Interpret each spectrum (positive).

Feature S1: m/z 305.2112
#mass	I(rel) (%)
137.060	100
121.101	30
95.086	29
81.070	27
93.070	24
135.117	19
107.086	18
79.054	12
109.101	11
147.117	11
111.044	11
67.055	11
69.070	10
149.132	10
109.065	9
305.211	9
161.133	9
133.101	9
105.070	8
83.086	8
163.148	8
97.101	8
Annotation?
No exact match. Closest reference: FA 18:3;O ([M+H-H2O]+ 277.2162), shifted by +27.9949 (+CO). That gives C19H29O3+. The scaffold is a hypothesis. Retention 453 s.
Assigned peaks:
- 67.055 C5H7+
- 69.070 C5H9+
- 79.054 C6H7+
- 81.070 C6H9+
- 83.086 C6H11+
- 93.070 C7H9+
- 95.086 C7H11+
- 97.101 C7H13+
- 105.070 C8H9+
- 107.086 C8H11+
- 109.065 C7H9O+
- 109.101 C8H13+
- 111.044 C6H7O2+
- 137.060 C8H9O2+
- 149.132 C11H17+
- 161.133 C12H17+
- 163.148 C12H19+
- 305.211 precursor

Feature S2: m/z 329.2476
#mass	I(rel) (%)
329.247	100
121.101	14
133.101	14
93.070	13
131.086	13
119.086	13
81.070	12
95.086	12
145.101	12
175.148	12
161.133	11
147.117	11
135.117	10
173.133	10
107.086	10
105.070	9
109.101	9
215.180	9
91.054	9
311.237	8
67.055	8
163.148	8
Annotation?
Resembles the [M+H-H2O]+ spectrum of FA 20:4;O (m/z 303.2319); the precursor differs by +C2H2. Ion formula C22H33O2+. Probably C2H2 more (two carbons and a double bond); the site is not known. Treat the relationship as a lead only. Retention 465 s.
Assigned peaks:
- 67.055 C5H7+
- 81.070 C6H9+
- 91.054 C7H7+
- 93.070 C7H9+
- 95.086 C7H11+
- 105.070 C8H9+
- 107.086 C8H11+
- 109.101 C8H13+
- 119.086 C9H11+
- 161.133 C12H17+
- 163.148 C12H19+
- 173.133 C13H17+
- 175.148 C13H19+
- 215.180 C16H23+
- 311.237 C22H31O+ (H2O lost)
- 329.247 precursor

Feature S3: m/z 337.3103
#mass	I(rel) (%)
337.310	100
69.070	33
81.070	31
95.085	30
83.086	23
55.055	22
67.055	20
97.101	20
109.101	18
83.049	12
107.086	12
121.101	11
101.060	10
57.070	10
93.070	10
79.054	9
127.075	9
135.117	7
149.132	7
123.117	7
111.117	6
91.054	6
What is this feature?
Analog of FA 22:1; mass difference -2.0157, -H2. Formula C22H40O2, [M+H]+. Probably two fewer hydrogens (one more ring or double bond); the site is not known. The scaffold is a hypothesis. Retention 475 s.
Assigned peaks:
- 55.055 C4H7+
- 57.070 C4H9+
- 67.055 C5H7+
- 69.070 C5H9+
- 79.054 C6H7+
- 81.070 C6H9+
- 83.049 C5H7O+
- 83.086 C6H11+
- 91.054 C7H7+
- 93.070 C7H9+
- 95.085 C7H11+
- 97.101 C7H13+
- 107.086 C8H11+
- 109.101 C8H13+
- 111.117 C8H15+
- 123.117 C9H15+
- 149.132 C11H17+
- 337.310 precursor

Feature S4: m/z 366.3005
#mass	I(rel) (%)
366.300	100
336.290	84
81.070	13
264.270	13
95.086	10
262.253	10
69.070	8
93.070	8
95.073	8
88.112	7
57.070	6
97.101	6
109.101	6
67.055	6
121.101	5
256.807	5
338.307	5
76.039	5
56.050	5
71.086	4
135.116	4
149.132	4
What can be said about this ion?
The ion is C22H40NO3+. Retention 469 s.
Assigned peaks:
- 56.050 C3H6N+
- 57.070 C4H9+
- 67.055 C5H7+
- 69.070 C5H9+
- 71.086 C5H11+
- 76.039 C2H6NO2+
- 81.070 C6H9+
- 88.112 C5H14N+
- 93.070 C7H9+
- 95.086 C7H11+
- 97.101 C7H13+
- 109.101 C8H13+
- 149.132 C11H17+
- 262.253 C18H32N+
- 264.270 C18H34N+
- 336.290 C21H38NO2+ (CH2O lost)
- 366.300 precursor

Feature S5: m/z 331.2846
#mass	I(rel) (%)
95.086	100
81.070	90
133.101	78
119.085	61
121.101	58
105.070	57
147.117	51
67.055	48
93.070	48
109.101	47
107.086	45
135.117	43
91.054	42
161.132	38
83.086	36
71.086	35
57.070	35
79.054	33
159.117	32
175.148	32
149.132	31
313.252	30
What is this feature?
Ion C19H39O4+, likely [M+H]+ of C19H38O4; structure open. Retention 463 s.
Assigned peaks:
- 57.070 C4H9+
- 67.055 C5H7+
- 71.086 C5H11+
- 79.054 C6H7+
- 81.070 C6H9+
- 83.086 C6H11+
- 91.054 C7H7+
- 93.070 C7H9+
- 95.086 C7H11+
- 105.070 C8H9+
- 107.086 C8H11+
- 109.101 C8H13+
- 119.085 C9H11+
- 149.132 C11H17+
- 161.132 C12H17+
- 175.148 C13H19+

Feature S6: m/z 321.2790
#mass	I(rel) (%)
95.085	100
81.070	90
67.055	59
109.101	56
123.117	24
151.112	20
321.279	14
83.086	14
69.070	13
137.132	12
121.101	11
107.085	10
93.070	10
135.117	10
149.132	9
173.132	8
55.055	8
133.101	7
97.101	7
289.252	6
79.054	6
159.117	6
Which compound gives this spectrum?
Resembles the [M+H]+ spectrum of FA 18:3 methyl ester (m/z 293.2475); the precursor differs by +C2H4. That gives C21H36O2 ([M+H]+). Most simply C2H4 more (chain two carbons longer, or two methyls), position undetermined. Retention 476 s.
Assigned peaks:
- 55.055 C4H7+
- 67.055 C5H7+
- 69.070 C5H9+
- 79.054 C6H7+
- 81.070 C6H9+
- 83.086 C6H11+
- 93.070 C7H9+
- 95.085 C7H11+
- 97.101 C7H13+
- 107.085 C8H11+
- 109.101 C8H13+
- 123.117 C9H15+
- 137.132 C10H17+
- 149.132 C11H17+
- 151.112 C10H15O+
- 173.132 C13H17+
- 289.252 C20H33O+ (CH4O lost)
- 321.279 precursor

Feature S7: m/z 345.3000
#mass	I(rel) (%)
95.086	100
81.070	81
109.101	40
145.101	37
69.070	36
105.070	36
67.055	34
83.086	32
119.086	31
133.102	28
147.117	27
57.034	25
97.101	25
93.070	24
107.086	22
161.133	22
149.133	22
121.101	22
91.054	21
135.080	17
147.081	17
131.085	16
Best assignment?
Ion C20H41O4+, likely [M+H]+ of C20H40O4; structure open. Retention 444 s.
Assigned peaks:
- 57.034 C3H5O+
- 67.055 C5H7+
- 69.070 C5H9+
- 81.070 C6H9+
- 83.086 C6H11+
- 91.054 C7H7+
- 93.070 C7H9+
- 95.086 C7H11+
- 97.101 C7H13+
- 105.070 C8H9+
- 107.086 C8H11+
- 109.101 C8H13+
- 119.086 C9H11+
- 135.080 C9H11O+
- 149.133 C11H17+
- 161.133 C12H17+

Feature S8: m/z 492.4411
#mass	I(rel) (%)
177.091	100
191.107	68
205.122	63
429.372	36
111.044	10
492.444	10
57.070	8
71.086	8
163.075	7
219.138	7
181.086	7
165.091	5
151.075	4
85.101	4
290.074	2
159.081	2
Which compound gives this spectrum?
Best ion formula, uncertain: C31H58NO3+. Retention 454 s.
Assigned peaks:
- 57.070 C4H9+
- 71.086 C5H11+
- 111.044 C6H7O2+
- 163.075 C10H11O2+
- 165.091 C10H13O2+
- 177.091 C11H13O2+
- 181.086 C10H13O3+
- 191.107 C12H15O2+
- 205.122 C13H17O2+
- 219.138 C14H19O2+
- 429.372 C29H49O2+ (C2H9NO lost)
- 492.444 precursor

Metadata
Source given for the study: environmental samples
Mass spectrometer: Q Exactive
Study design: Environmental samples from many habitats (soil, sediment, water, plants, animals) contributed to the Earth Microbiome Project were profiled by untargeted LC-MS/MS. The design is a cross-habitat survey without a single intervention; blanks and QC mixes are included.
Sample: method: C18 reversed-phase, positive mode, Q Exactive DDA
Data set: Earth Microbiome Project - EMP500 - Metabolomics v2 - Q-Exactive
